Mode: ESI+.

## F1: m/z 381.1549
* 381.157 1000 <precursor>
* 363.145 959 <C19H23O7+ (H2O lost)>
* 317.139 840 <C18H21O5+ (CH2O2 + H2O lost)>
* 345.134 776 <C19H21O6+ (2 H2O lost)>
* 299.128 710 <C18H19O4+ (CH6O4 lost)>
* 271.133 547 <C17H19O3+ (C2H6O5 lost)>
* 229.122 477 <C15H17O2+ (C4H8O6 lost)>
* 257.117 446
* 335.151 414 <C18H23O6+ (CH2O2 lost)>
* 364.140 402
* 243.101 380
* 215.107 378 <C14H15O2+ (C5H10O6 lost)>
* 303.125 361 <C17H19O5+ (C2H6O3 lost)>
* 201.091 343 <C13H13O2+ (C6H12O6 lost)>
* 225.127 336
* 253.123 328 <C17H17O2+ (C2H8O6 lost)>
* 157.101 318
* 239.107 318 <C16H15O2+ (C3H10O6 lost)>
* 275.128 314 <C16H19O4+ (C3H6O4 lost)>
* 271.097 313 <C16H15O4+ (C3H10O4 lost)>
* 211.112 312 <C15H15O+ (C4H10O7 lost)>
* 187.111 304
Result: Likely formula C19H24O8 ([M+H]+, ion C19H25O8+). RT = 4.5 min

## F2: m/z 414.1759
* 379.139 1000 <C19H23O8+ (H2O + NH3 lost)>
* 333.134 676 <C18H21O6+ (CH7NO3 lost)>
* 361.129 662 <C19H21O7+ (2 H2O + NH3 lost)>
* 397.150 562 <C19H25O9+ (NH3 lost)>
* 315.123 448 <C18H19O5+ (CH9NO4 lost)>
* 351.144 433 <C18H23O7+ (CH5NO2 lost)>
* 287.128 310 <C17H19O4+ (C2H9NO5 lost)>
* 305.139 270 <C17H21O5+ (C2H7NO4 lost)>
* 343.118 266 <C19H19O6+ (H9NO3 lost)>
* 361.166 260
* 273.113 236 <C16H17O4+ (C3H11NO5 lost)>
* 319.118 234 <C17H19O6+ (C2H9NO3 lost)>
* 269.118 232 <C17H17O3+ (C2H11NO6 lost)>
* 379.177 206
* 333.171 193
* 315.160 193
* 301.107 191 <C17H17O5+ (C2H11NO4 lost)>
* 337.129 189 <C17H21O7+ (C2H7NO2 lost)>
* 271.134 188 <C17H19O3+ (C2H9NO6 lost)>
* 245.118 188 <C15H17O3+ (C4H11NO6 lost)>
* 297.113 182 <C18H17O4+ (CH11NO5 lost)>
* 379.101 182
Result: Likely formula C19H24O9 ([M+NH4]+, ion C19H28NO9+). RT = 4.5 min

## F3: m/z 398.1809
* 363.145 1000 <C19H23O7+ (H2O + NH3 lost)>
* 381.155 682 <C19H25O8+ (NH3 lost)>
* 345.134 649 <C19H21O6+ (2 H2O + NH3 lost)>
* 317.139 588 <C18H21O5+ (CH7NO3 lost)>
* 335.150 401 <C18H23O6+ (CH5NO2 lost)>
* 299.128 399 <C18H19O4+ (CH9NO4 lost)>
* 363.107 318
* 271.133 318 <C17H19O3+ (C2H9NO5 lost)>
* 335.112 276
* 381.117 264
* 317.102 237 <C17H17O6+ (C2H11NO2 lost)>
* 257.117 219
* 327.123 209
* 398.176 198
* 303.124 191 <C17H19O5+ (C2H9NO3 lost)>
* 289.144 190 <C17H21O4+ (C2H7NO4 lost)>
* 275.128 171 <C16H19O4+ (C3H9NO4 lost)>
* 229.122 168
* 253.123 158 <C17H17O2+ (C2H11NO6 lost)>
* 321.134 157 <C17H21O6+ (C2H7NO2 lost)>
* 215.106 156 <C14H15O2+ (C5H13NO6 lost)>
* 345.097 156
Result: Likely formula C19H24O8 ([M+NH4]+, ion C19H28NO8+). RT = 4.5 min

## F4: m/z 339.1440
* 321.135 1000 <C17H21O6+ (H2O lost)>
* 275.128 987 <C16H19O4+ (CH2O2 + H2O lost)>
* 303.123 770 <C17H19O5+ (2 H2O lost)>
* 339.146 694 <precursor>
* 229.122 652
* 257.118 616 <C16H17O3+ (CH6O4 lost)>
* 215.107 613 <C14H15O2+ (C3H8O5 lost)>
* 293.140 613 <C16H21O5+ (CH2O2 lost)>
* 187.112 529 <C13H15O+ (C4H8O6 lost)>
* 173.096 526 <C12H13O+ (C5H10O6 lost)>
* 233.116 507
* 159.117 446 <C12H15+ (C5H8O7 lost)>
* 203.107 423 <C13H15O2+ (C4H8O5 lost)>
* 247.132 419
* 322.131 418
* 261.114 415 <C15H17O4+ (C2H6O3 lost)>
* 119.086 410 <C9H11+>
* 145.101 387
* 157.101 386
* 175.112 373 <C12H15O+ (C5H8O6 lost)>
* 159.081 365 <C11H11O+ (C6H12O6 lost)>
* 189.091 356 <C12H13O2+ (C5H10O5 lost)>
Result: Ion formula C17H23O7+; adduct and structure open. RT = 4.5 min

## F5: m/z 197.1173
* 179.107 1000 <C11H15O2+ (H2O lost)>
* 197.117 677 <precursor>
* 135.117 577 <C10H15+ (CH2O3 lost)>
* 133.101 479
* 107.086 461 <C8H11+ (C3H6O3 lost)>
* 161.096 326
* 93.070 137 <C7H9+ (C4H8O3 lost)>
* 105.070 109 <C8H9+ (C3H8O3 lost)>
* 91.055 73 <C7H7+ (C4H10O3 lost)>
* 151.112 68 <C10H15O+ (CH2O2 lost)>
* 119.086 63 <C9H11+ (C2H6O3 lost)>
* 137.096 62 <C9H13O+ (C2H4O2 lost)>
* 137.060 54 <C8H9O2+ (C3H8O lost)>
* 95.050 52 <C6H7O+ (C5H10O2 lost)>
* 121.065 51 <C8H9O+ (C3H8O2 lost)>
* 109.101 44 <C8H13+ (C3H4O3 lost)>
* 109.065 40 <C7H9O+ (C4H8O2 lost)>
* 81.070 25 <C6H9+ (C5H8O3 lost)>
* 123.044 24 <C7H7O2+ (C4H10O lost)>
* 123.117 24 <C9H15+ (C2H2O3 lost)>
* 79.055 22 <C6H7+ (C5H10O3 lost)>
* 151.076 22 <C9H11O2+ (C2H6O lost)>
Result: Putatively Loliolide (C11H16O3, [M+H]+): CC1(C)CC(O)CC2(C)OC(=O)C=C12 A positional isomer or stereoisomer could give the same spectrum. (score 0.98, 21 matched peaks). RT = 4.5 min

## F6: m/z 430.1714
* 395.134 1000 <C19H23O9+ (H2O + NH3 lost)>
* 349.129 766 <C18H21O7+ (CH7NO3 lost)>
* 377.123 679
* 377.161 487
* 331.117 455
* 367.139 445 <C18H23O8+ (CH5NO2 lost)>
* 331.155 373
* 413.139 346
* 303.124 333 <C17H19O5+ (C2H9NO5 lost)>
* 359.150 307
* 395.172 300
* 335.112 297
* 289.108 295 <C16H17O5+ (C3H11NO5 lost)>
* 87.045 267 <C4H7O2+>
* 359.112 250
* 285.113 234 <C17H17O4+ (C2H11NO6 lost)>
* 317.102 231
* 229.122 230 <C15H17O2+>
* 321.134 230 <C17H21O6+ (C2H7NO4 lost)>
* 313.144 221
* 349.166 218
* 257.117 216
Result: Likely formula C19H24O10 ([M+NH4]+, ion C19H28NO10+). RT = 4.5 min

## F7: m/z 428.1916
* 393.155 1000 <C20H25O8+ (H2O + NH3 lost)>
* 375.145 918 <C20H23O7+ (2 H2O + NH3 lost)>
* 347.150 700 <C19H23O6+ (CH7NO3 lost)>
* 329.139 617 <C19H21O5+ (CH9NO4 lost)>
* 393.117 591
* 411.174 461
* 347.113 440
* 357.134 406 <C20H21O6+ (H9NO3 lost)>
* 301.144 390 <C18H21O4+ (C2H9NO5 lost)>
* 365.123 355
* 375.106 336
* 365.161 305 <C19H25O7+ (CH5NO2 lost)>
* 301.107 289 <C17H17O5+ (C3H13NO4 lost)>
* 411.126 285
* 333.134 278 <C18H21O6+ (C2H9NO3 lost)>
* 287.128 273 <C17H19O4+ (C3H11NO5 lost)>
* 241.123 267
* 315.123 264 <C18H19O5+ (C2H11NO4 lost)>
* 283.134 250 <C18H19O3+ (C2H11NO6 lost)>
* 311.128 247 <C19H19O4+ (CH11NO5 lost)>
* 329.102 241 <C18H17O6+ (C2H13NO3 lost)>
* 269.118 230 <C17H17O3+ (C3H13NO6 lost)>
Result: Likely formula C20H26O9 ([M+NH4]+, ion C20H30NO9+). RT = 4.5 min

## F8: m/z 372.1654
* 337.130 1000 <C17H21O7+ (H2O + NH3 lost)>
* 291.125 643 <C16H19O5+ (CH7NO3 lost)>
* 319.120 602 <C17H19O6+ (2 H2O + NH3 lost)>
* 355.141 512 <C17H23O8+ (NH3 lost)>
* 309.135 446 <C16H21O6+ (CH5NO2 lost)>
* 273.114 401 <C16H17O4+ (CH9NO4 lost)>
* 245.117 377 <C15H17O3+ (C2H9NO5 lost)>
* 319.156 306
* 263.130 270 <C15H19O4+ (C2H7NO4 lost)>
* 337.166 264
* 231.102 232 <C14H15O3+ (C3H11NO5 lost)>
* 277.109 225 <C15H17O5+ (C2H9NO3 lost)>
* 301.109 205 <C17H17O5+ (H9NO3 lost)>
* 217.122 200 <C14H17O2+ (C3H9NO6 lost)>
* 203.107 197 <C13H15O2+ (C4H11NO6 lost)>
* 273.150 182
* 291.160 178
* 249.112 168
* 301.145 164
* 229.122 161 <C15H17O2+ (C2H9NO6 lost)>
* 259.097 149 <C15H15O4+ (C2H11NO4 lost)>
* 247.133 145 <C15H19O3+ (C2H7NO5 lost)>
Result: Likely formula C17H22O8 ([M+NH4]+, ion C17H26NO8+). RT = 4.6 min

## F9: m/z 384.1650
* 349.129 1000 <C18H21O7+ (H2O + NH3 lost)>
* 367.140 774 <C18H23O8+ (NH3 lost)>
* 303.123 600 <C17H19O5+ (CH7NO3 lost)>
* 321.133 542
* 331.118 527 <C18H19O6+ (2 H2O + NH3 lost)>
* 349.166 346
* 331.155 321
* 257.118 303 <C16H17O3+ (C2H9NO5 lost)>
* 285.113 294 <C17H17O4+ (CH9NO4 lost)>
* 275.128 279 <C16H19O4+ (C2H7NO4 lost)>
* 229.122 213 <C15H17O2+ (C3H9NO6 lost)>
* 215.107 210 <C14H15O2+ (C4H11NO6 lost)>
* 303.159 208
* 259.133 185 <C16H19O3+ (C2H7NO5 lost)>
* 243.101 183
* 289.108 181 <C16H17O5+ (C2H9NO3 lost)>
* 285.149 172
* 261.113 159 <C15H17O4+ (C3H9NO4 lost)>
* 366.158 156
* 367.176 150
* 171.117 146 <C13H15+>
* 384.165 146 <precursor>
Result: Likely formula C18H22O8 ([M+NH4]+, ion C18H26NO8+). RT = 4.6 min

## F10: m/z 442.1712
* 407.136 1000 <C20H23O9+ (H2O + NH3 lost)>
* 361.130 654 <C19H21O7+ (CH7NO3 lost)>
* 389.163 630
* 407.175 548
* 389.124 531 <C20H21O8+ (2 H2O + NH3 lost)>
* 379.137 498
* 425.138 456
* 343.157 453
* 361.167 419
* 315.125 405 <C18H19O5+ (C2H9NO5 lost)>
* 343.119 395 <C19H19O6+ (CH9NO4 lost)>
* 371.152 307
* 424.249 301
* 333.136 293
* 269.119 283 <C17H17O3+ (C3H11NO7 lost)>
* 287.130 258 <C17H19O4+ (C3H9NO6 lost)>
* 301.109 249 <C17H17O5+ (C3H11NO5 lost)>
* 371.114 241 <C20H19O7+ (H9NO3 lost)>
* 347.113 236 <C18H19O7+ (C2H9NO3 lost)>
* 329.140 227 <C19H21O5+ (CH7NO5 lost)>
* 271.135 222 <C17H19O3+ (C3H9NO7 lost)>
* 301.145 221 <C18H21O4+ (C2H7NO6 lost)>
Result: Likely formula C20H24O10 ([M+NH4]+, ion C20H28NO10+). RT = 4.6 min

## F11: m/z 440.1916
* 405.155 1000 <C21H25O8+ (H2O + NH3 lost)>
* 387.146 798 <C21H23O7+ (2 H2O + NH3 lost)>
* 359.150 710 <C20H23O6+ (CH7NO3 lost)>
* 423.173 667
* 341.139 580 <C20H21O5+ (CH9NO4 lost)>
* 405.116 470
* 377.161 406 <C20H25O7+ (CH5NO2 lost)>
* 313.144 406 <C19H21O4+ (C2H9NO5 lost)>
* 377.122 388
* 369.133 380
* 299.128 322 <C18H19O4+ (C3H11NO5 lost)>
* 359.111 301
* 423.123 290
* 345.134 261 <C19H21O6+ (C2H9NO3 lost)>
* 387.105 258
* 295.134 252 <C19H19O3+ (C2H11NO6 lost)>
* 323.128 244
* 285.113 229
* 331.155 215 <C19H23O5+ (C2H7NO4 lost)>
* 313.108 203 <C18H17O5+ (C3H13NO4 lost)>
* 331.117 199
* 327.124 197 <C19H19O5+ (C2H11NO4 lost)>
Result: Likely formula C21H26O9 ([M+NH4]+, ion C21H30NO9+). RT = 4.6 min

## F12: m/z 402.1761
* 367.141 1000 <C18H23O8+ (H2O + NH3 lost)>
* 349.130 784 <C18H21O7+ (2 H2O + NH3 lost)>
* 321.135 666 <C17H21O6+ (CH7NO3 lost)>
* 303.124 578 <C17H19O5+ (CH9NO4 lost)>
* 339.146 497 <C17H23O7+ (CH5NO2 lost)>
* 385.149 385
* 275.129 383 <C16H19O4+ (C2H9NO5 lost)>
* 307.119 332 <C16H19O6+ (C2H9NO3 lost)>
* 331.119 305 <C18H19O6+ (H9NO3 lost)>
* 289.109 296 <C16H17O5+ (C2H11NO4 lost)>
* 261.114 274 <C15H17O4+ (C3H11NO5 lost)>
* 325.130 252 <C16H21O7+ (C2H7NO2 lost)>
* 215.107 233 <C14H15O2+ (C4H13NO7 lost)>
* 279.124 231 <C15H19O5+ (C3H9NO4 lost)>
* 257.119 214 <C16H17O3+ (C2H11NO6 lost)>
* 349.166 214
* 335.114 211 <C17H19O7+ (CH9NO2 lost)>
* 293.140 208 <C16H21O5+ (C2H7NO4 lost)>
* 219.102 202 <C13H15O3+ (C5H13NO6 lost)>
* 285.114 200 <C17H17O4+ (CH11NO5 lost)>
* 339.108 198 <C16H19O8+ (C2H9NO lost)>
* 201.091 186 <C13H13O2+>
Result: Ion formula C18H28NO9+; adduct and structure open. RT = 4.6 min

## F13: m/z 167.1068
* 107.086 1000 <C8H11+ (C2H4O2 lost)>
* 149.096 468 <C10H13O+ (H2O lost)>
* 167.107 333 <precursor>
* 121.101 329
* 109.065 290 <C7H9O+ (C3H6O lost)>
* 93.070 172 <C7H9+ (C3H6O2 lost)>
* 79.055 146 <C6H7+ (C4H8O2 lost)>
* 105.070 116 <C8H9+ (C2H6O2 lost)>
* 81.071 87 <C6H9+ (C4H6O2 lost)>
* 131.086 69 <C10H11+ (2 H2O lost)>
* 84.960 65
* 91.055 46 <C7H7+ (C3H8O2 lost)>
* 139.112 44 <C9H15O+ (CO lost)>
* 95.086 44 <C7H11+ (C3H4O2 lost)>
* 97.065 31
* 125.096 31
* 123.081 29
* 121.065 27
* 95.050 25
* 83.050 21
Result: Ion formula C10H15O2+; adduct and structure open. May be an in-source fragment. RT = 4.6 min

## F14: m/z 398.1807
* 363.145 1000 <C19H23O7+ (H2O + NH3 lost)>
* 381.156 716 <C19H25O8+ (NH3 lost)>
* 345.134 638 <C19H21O6+ (2 H2O + NH3 lost)>
* 317.139 627 <C18H21O5+ (CH7NO3 lost)>
* 335.150 407 <C18H23O6+ (CH5NO2 lost)>
* 299.128 402 <C18H19O4+ (CH9NO4 lost)>
* 363.106 302
* 271.134 296 <C17H19O3+ (C2H9NO5 lost)>
* 289.144 255 <C17H21O4+ (C2H7NO4 lost)>
* 257.118 234 <C16H17O3+ (C3H11NO5 lost)>
* 335.112 229
* 381.116 214
* 303.123 208 <C17H19O5+ (C2H9NO3 lost)>
* 327.123 201 <C19H19O5+ (H9NO3 lost)>
* 229.122 188 <C15H17O2+ (C4H11NO6 lost)>
* 317.102 188 <C17H17O6+ (C2H11NO2 lost)>
* 275.128 177 <C16H19O4+ (C3H9NO4 lost)>
* 215.107 170 <C14H15O2+ (C5H13NO6 lost)>
* 398.179 160 <precursor>
* 243.138 151 <C16H19O2+ (C3H9NO6 lost)>
* 345.171 150
* 243.102 149
Result: Likely formula C19H24O8 ([M+NH4]+, ion C19H28NO8+). RT = 4.6 min

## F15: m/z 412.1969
* 377.161 1000 <C20H25O7+ (H2O + NH3 lost)>
* 377.122 988
* 359.149 849 <C20H23O6+ (2 H2O + NH3 lost)>
* 395.134 751
* 331.155 604 <C19H23O5+ (CH7NO3 lost)>
* 313.144 591 <C19H21O4+ (CH9NO4 lost)>
* 349.128 578
* 331.117 566
* 395.172 558 <C20H27O8+ (NH3 lost)>
* 359.112 457
* 313.107 369
* 349.165 363 <C19H25O6+ (CH5NO2 lost)>
* 285.149 339 <C18H21O3+ (C2H9NO5 lost)>
* 341.139 338 <C20H21O5+ (H9NO3 lost)>
* 303.123 309
* 253.123 278 <C17H17O2+ (C3H13NO6 lost)>
* 285.112 278 <C17H17O4+ (C3H13NO4 lost)>
* 271.133 277 <C17H19O3+ (C3H11NO5 lost)>
* 257.118 277
* 317.139 260 <C18H21O5+ (C2H9NO3 lost)>
* 394.145 254
* 227.107 241
Result: Likely formula C20H26O8 ([M+NH4]+, ion C20H30NO8+). RT = 4.6 min

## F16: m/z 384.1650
* 349.128 1000 <C18H21O7+ (H2O + NH3 lost)>
* 367.139 753 <C18H23O8+ (NH3 lost)>
* 303.123 589 <C17H19O5+ (CH7NO3 lost)>
* 321.134 527 <C17H21O6+ (CH5NO2 lost)>
* 331.118 457
* 349.166 345
* 331.155 306
* 275.128 301 <C16H19O4+ (C2H7NO4 lost)>
* 285.113 290 <C17H17O4+ (CH9NO4 lost)>
* 257.118 289 <C16H17O3+ (C2H9NO5 lost)>
* 303.159 239
* 229.122 212 <C15H17O2+ (C3H9NO6 lost)>
* 215.107 207 <C14H15O2+ (C4H11NO6 lost)>
* 285.149 203
* 289.108 200 <C16H17O5+ (C2H9NO3 lost)>
* 243.102 183 <C15H15O3+ (C3H11NO5 lost)>
* 259.134 182 <C16H19O3+ (C2H7NO5 lost)>
* 367.177 172
* 261.112 159
* 241.123 153 <C16H17O2+ (C2H9NO6 lost)>
* 384.166 152 <precursor>
* 313.144 148
Result: Likely formula C18H22O8 ([M+NH4]+, ion C18H26NO8+). RT = 4.7 min

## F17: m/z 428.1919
* 393.155 1000 <C20H25O8+ (H2O + NH3 lost)>
* 375.144 799 <C20H23O7+ (2 H2O + NH3 lost)>
* 347.149 695 <C19H23O6+ (CH7NO3 lost)>
* 329.139 629
* 393.116 477
* 411.172 427
* 130.159 415
* 357.133 356
* 365.161 350 <C19H25O7+ (CH5NO2 lost)>
* 301.144 300 <C18H21O4+ (C2H9NO5 lost)>
* 347.112 296
* 287.128 283 <C17H19O4+ (C3H11NO5 lost)>
* 283.133 268 <C18H19O3+ (C2H11NO6 lost)>
* 311.128 261 <C19H19O4+ (CH11NO5 lost)>
* 315.123 259 <C18H19O5+ (C2H11NO4 lost)>
* 411.125 253
* 301.108 249 <C17H17O5+ (C3H13NO4 lost)>
* 333.134 245 <C18H21O6+ (C2H9NO3 lost)>
* 365.122 243
* 375.106 242
* 319.118 233
* 241.123 232
Result: Ion formula C20H30NO9+; adduct and structure open. RT = 4.7 min

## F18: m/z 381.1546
* 363.144 1000 <C19H23O7+ (H2O lost)>
* 317.139 992 <C18H21O5+ (CH2O2 + H2O lost)>
* 271.133 853 <C17H19O3+ (C2H6O5 lost)>
* 381.154 832 <precursor>
* 299.128 792 <C18H19O4+ (CH6O4 lost)>
* 345.134 666 <C19H21O6+ (2 H2O lost)>
* 229.122 605 <C15H17O2+ (C4H8O6 lost)>
* 257.117 582
* 303.124 497 <C17H19O5+ (C2H6O3 lost)>
* 275.128 493 <C16H19O4+ (C3H6O4 lost)>
* 215.107 478 <C14H15O2+ (C5H10O6 lost)>
* 335.151 466 <C18H23O6+ (CH2O2 lost)>
* 253.123 432 <C17H17O2+ (C2H8O6 lost)>
* 243.138 432 <C16H19O2+ (C3H6O6 lost)>
* 211.112 403 <C15H15O+ (C4H10O7 lost)>
* 364.139 385
* 157.101 373
* 185.133 366 <C14H17+ (C5H8O8 lost)>
* 171.117 365 <C13H15+>
* 225.127 363 <C16H17O+ (C3H8O7 lost)>
* 173.096 360 <C12H13O+>
* 243.102 358 <C15H15O3+ (C4H10O5 lost)>
Result: Likely formula C19H24O8 ([M+H]+, ion C19H25O8+). RT = 4.7 min

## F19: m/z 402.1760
* 367.140 1000 <C18H23O8+ (H2O + NH3 lost)>
* 321.134 712 <C17H21O6+ (CH7NO3 lost)>
* 349.129 703 <C18H21O7+ (2 H2O + NH3 lost)>
* 339.144 562 <C17H23O7+ (CH5NO2 lost)>
* 303.124 505 <C17H19O5+ (CH9NO4 lost)>
* 130.159 482
* 307.118 397 <C16H19O6+ (C2H9NO3 lost)>
* 385.149 367
* 275.128 344 <C16H19O4+ (C2H9NO5 lost)>
* 331.118 334 <C18H19O6+ (H9NO3 lost)>
* 349.166 295
* 289.108 295 <C16H17O5+ (C2H11NO4 lost)>
* 261.113 275 <C15H17O4+ (C3H11NO5 lost)>
* 257.118 241 <C16H17O3+ (C2H11NO6 lost)>
* 303.160 240
* 293.139 235 <C16H21O5+ (C2H7NO4 lost)>
* 325.129 232 <C16H21O7+ (C2H7NO2 lost)>
* 279.123 227 <C15H19O5+ (C3H9NO4 lost)>
* 233.117 219
* 243.101 219
* 229.122 210 <C15H17O2+ (C3H11NO7 lost)>
* 331.155 210
Result: Ion formula C18H28NO9+; adduct and structure open. RT = 4.8 min

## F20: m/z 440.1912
* 405.155 1000 <C21H25O8+ (H2O + NH3 lost)>
* 130.159 957
* 359.149 753 <C20H23O6+ (CH7NO3 lost)>
* 387.144 651 <C21H23O7+ (2 H2O + NH3 lost)>
* 423.170 619
* 341.139 520 <C20H21O5+ (CH9NO4 lost)>
* 313.144 389
* 377.163 377
* 405.115 359
* 369.132 285
* 359.112 271
* 327.123 262 <C19H19O5+ (C2H11NO4 lost)>
* 377.116 251
* 387.105 232
* 331.152 219
* 345.134 218 <C19H21O6+ (C2H9NO3 lost)>
* 440.192 218 <precursor>
* 253.123 205
* 299.129 205 <C18H19O4+ (C3H11NO5 lost)>
* 363.144 197 <C19H23O7+ (C2H7NO2 lost)>
* 331.122 189
* 285.113 189
Result: Ion formula C21H30NO9+; adduct and structure open. RT = 4.8 min

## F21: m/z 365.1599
* 164.026 1000
* 347.153 366
* 301.145 332 <C18H21O4+ (CH2O2 + H2O lost)>
* 348.183 280
* 329.141 248 <C19H21O5+ (2 H2O lost)>
* 304.191 245
* 283.134 234 <C18H19O3+ (CH6O4 lost)>
* 255.138 221 <C17H19O2+ (C2H6O5 lost)>
* 241.123 200 <C16H17O2+ (C3H8O5 lost)>
* 319.158 197
* 213.127 186
* 301.110 186
* 259.107 173
* 319.121 172
* 171.117 166 <C13H15+ (C6H10O7 lost)>
* 287.130 164 <C17H19O4+ (C2H6O3 lost)>
* 157.101 150
* 259.135 150
* 227.107 149
* 199.112 149 <C14H15O+ (C5H10O6 lost)>
* 133.102 149
* 273.147 148
Result: Likely formula C19H24O7 ([M+H]+, ion C19H25O7+). RT = 4.8 min

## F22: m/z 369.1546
* 305.139 1000 <C17H21O5+ (CH2O2 + H2O lost)>
* 287.128 990 <C17H19O4+ (CH6O4 lost)>
* 351.145 958 <C18H23O7+ (H2O lost)>
* 333.134 894 <C18H21O6+ (2 H2O lost)>
* 259.134 750 <C16H19O3+ (C2H6O5 lost)>
* 352.145 701
* 217.122 642 <C14H17O2+ (C4H8O6 lost)>
* 245.117 625
* 334.134 583
* 173.096 530 <C12H13O+ (C6H12O7 lost)>
* 241.123 504 <C16H17O2+ (C2H8O6 lost)>
* 273.113 502 <C16H17O4+ (C2H8O4 lost)>
* 231.102 500 <C14H15O3+ (C4H10O5 lost)>
* 315.123 490 <C18H19O5+ (3 H2O lost)>
* 323.150 460 <C17H23O6+ (CH2O2 lost)>
* 199.112 448 <C14H15O+ (C4H10O7 lost)>
* 187.111 443 <C13H15O+ (C5H10O7 lost)>
* 227.107 436 <C15H15O2+ (C3H10O6 lost)>
* 291.124 434 <C16H19O5+ (C2H6O3 lost)>
* 171.117 433 <C13H15+ (C5H10O8 lost)>
* 177.091 433 <C11H13O2+ (C7H12O6 lost)>
* 203.107 424 <C13H15O2+ (C5H10O6 lost)>
Result: Ion formula C18H25O8+; adduct and structure open. RT = 4.8 min

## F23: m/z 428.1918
* 393.155 1000 <C20H25O8+ (H2O + NH3 lost)>
* 375.144 745 <C20H23O7+ (2 H2O + NH3 lost)>
* 347.150 646 <C19H23O6+ (CH7NO3 lost)>
* 329.139 540 <C19H21O5+ (CH9NO4 lost)>
* 411.171 433
* 365.161 397 <C19H25O7+ (CH5NO2 lost)>
* 393.116 371
* 301.144 356 <C18H21O4+ (C2H9NO5 lost)>
* 357.133 337
* 333.134 305 <C18H21O6+ (C2H9NO3 lost)>
* 287.129 275 <C17H19O4+ (C3H11NO5 lost)>
* 347.113 266
* 315.123 255 <C18H19O5+ (C2H11NO4 lost)>
* 351.144 254 <C18H23O7+ (C2H7NO2 lost)>
* 365.122 235
* 283.134 232 <C18H19O3+ (C2H11NO6 lost)>
* 375.106 225
* 428.192 220 <precursor>
* 311.128 216 <C19H19O4+ (CH11NO5 lost)>
* 319.118 210 <C17H19O6+ (C3H11NO3 lost)>
* 269.118 202 <C17H17O3+ (C3H13NO6 lost)>
* 301.108 195 <C17H17O5+ (C3H13NO4 lost)>
Result: Likely formula C20H26O9 ([M+NH4]+, ion C20H30NO9+). RT = 4.8 min

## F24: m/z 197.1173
* 179.107 1000 <C11H15O2+ (H2O lost)>
* 197.117 886 <precursor>
* 135.117 574 <C10H15+ (CH2O3 lost)>
* 107.086 421 <C8H11+ (C3H6O3 lost)>
* 133.101 413
* 161.096 312
* 93.070 132 <C7H9+ (C4H8O3 lost)>
* 105.070 95 <C8H9+ (C3H8O3 lost)>
* 119.086 85 <C9H11+ (C2H6O3 lost)>
* 137.096 80 <C9H13O+ (C2H4O2 lost)>
* 151.112 78 <C10H15O+ (CH2O2 lost)>
* 91.055 67 <C7H7+ (C4H10O3 lost)>
* 137.060 62 <C8H9O2+ (C3H8O lost)>
* 109.101 56 <C8H13+ (C3H4O3 lost)>
* 95.050 53 <C6H7O+ (C5H10O2 lost)>
* 109.065 51 <C7H9O+ (C4H8O2 lost)>
* 121.065 49 <C8H9O+ (C3H8O2 lost)>
* 123.081 37 <C8H11O+ (C3H6O2 lost)>
* 81.070 31 <C6H9+ (C5H8O3 lost)>
* 113.060 29 <C6H9O2+ (C5H8O lost)>
* 95.086 28 <C7H11+ (C4H6O3 lost)>
* 123.044 26 <C7H7O2+ (C4H10O lost)>
Result: C11H16O3, seen as [M+H]+. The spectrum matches Loliolide, CC12CC(O)CC(C)(C)C1=CC(=O)O2 (MSI level 2). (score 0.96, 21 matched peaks). RT = 4.8 min

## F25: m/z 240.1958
* 104.071 1000 <C4H10NO2+ (C10H16 lost)>
* 240.196 835 <precursor>
* 172.133 521 <C9H18NO2+ (C5H8 lost)>
* 87.045 328 <C4H7O2+ (C10H19N lost)>
* 191.016 271
* 163.021 171
* 86.061 146 <C4H8NO+ (C10H18O lost)>
* 170.118 115 <C9H16NO2+ (C5H10 lost)>
* 116.071 97 <C5H10NO2+ (C9H16 lost)>
* 98.061 78 <C5H8NO+ (C9H18O lost)>
* 102.055 32
* 223.133 27
* 152.107 26
Result: Likely formula C14H25NO2 ([M+H]+, ion C14H26NO2+). RT = 4.9 min.
Structure candidates for C14H25NO2 [M+H]+, most likely first: 11% CC(C)=CCN(CC=C(C)C)CCCC(=O)O (in silico); 89% something else

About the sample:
Source given for the study: environmental samples
MS platform: Q Exactive
Preparation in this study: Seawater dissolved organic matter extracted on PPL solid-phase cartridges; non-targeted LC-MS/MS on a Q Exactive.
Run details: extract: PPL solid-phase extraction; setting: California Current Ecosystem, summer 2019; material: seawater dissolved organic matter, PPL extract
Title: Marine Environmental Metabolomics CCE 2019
